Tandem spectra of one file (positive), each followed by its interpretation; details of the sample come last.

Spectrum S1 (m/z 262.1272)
strong (>30%): 153.054 [C8H9O3+ (C3H11NO3 lost)] 167.069 [C9H11O3+ (C2H9NO3 lost)] 227.090 [C11H15O5+ (H2O + NH3 lost)]
medium (5-30%): 107.049 [C7H7O+ (C4H13NO5 lost)] 213.074 [C10H13O5+ (CH7NO lost)]
weak (<5%): 139.075 [C8H11O2+ (C3H9NO4 lost)] 169.085 [C9H13O3+ (C2H7NO3 lost)]
Best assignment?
Likely formula C11H16O6 ([M+NH4]+, ion C11H20NO6+). Estimated probability 0.99. It comes off at 214 s.

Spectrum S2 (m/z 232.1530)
strong (>30%): 101.059 [C5H9O2+ (C6H13NO2 lost)] 114.091 [C6H12NO+ (C5H10O3 lost)]
medium (5-30%): 59.049 [C3H7O+ (C8H15NO3 lost)] 79.054 [C6H7+ (C5H15NO4 lost)] 96.080 [C6H10N+ (C5H12O4 lost)] 155.069 197.116 232.152 [C11H22NO4+ precursor]
weak (<5%): 97.064 [C6H9O+ (C5H13NO3 lost)] 127.075 137.095 179.106 215.091
Identity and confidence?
Level 3: related to the [M+H]+ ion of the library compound, CC(C)=CC(=O)NCCCCCC(=O)O, with +H2O (+18.0106 Da). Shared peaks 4, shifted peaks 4. Ion formula C11H22NO4+. Treat the relationship as a lead only. It comes off at 212 s.

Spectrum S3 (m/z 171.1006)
strong (>30%): 93.069 [C7H9+ (C2H6O3 lost)] 107.085 [C8H11+ (CH2O2 + H2O lost)] 111.080 [C7H11O+ (C2H4O2 lost)] 135.080 [C9H11O+ (2 H2O lost)] 153.090 [C9H13O2+ (H2O lost)]
medium (5-30%): 79.054 [C6H7+ (C3H8O3 lost)] 83.085 [C6H11+ (C3H4O3 lost)] 95.049 [C6H7O+ (C3H8O2 lost)] 117.069 [C9H9+ (3 H2O lost)] 125.095 [C8H13O+ (CH2O2 lost)]
weak (<5%): 55.018 [C3H3O+ (C6H12O2 lost)] 83.049 [C5H7O+ (C4H8O2 lost)] 111.043 [C6H7O2+ (C3H8O lost)] 171.100 [C9H15O3+ precursor]
Best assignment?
Composition C9H15O3+; not identified further. Estimated probability 1.00. It comes off at 213 s.

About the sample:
Listed for the study as a whole: environmental samples, Synechococcus
Acquired on: Q Exactive Plus
Preparation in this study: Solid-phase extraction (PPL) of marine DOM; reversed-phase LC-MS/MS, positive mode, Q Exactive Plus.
This injection: material: marine dissolved organic matter; method: positive mode MS2, Q Exactive Plus
Title: DOM Inter-Laboratory-LCMS-2021-Lab030
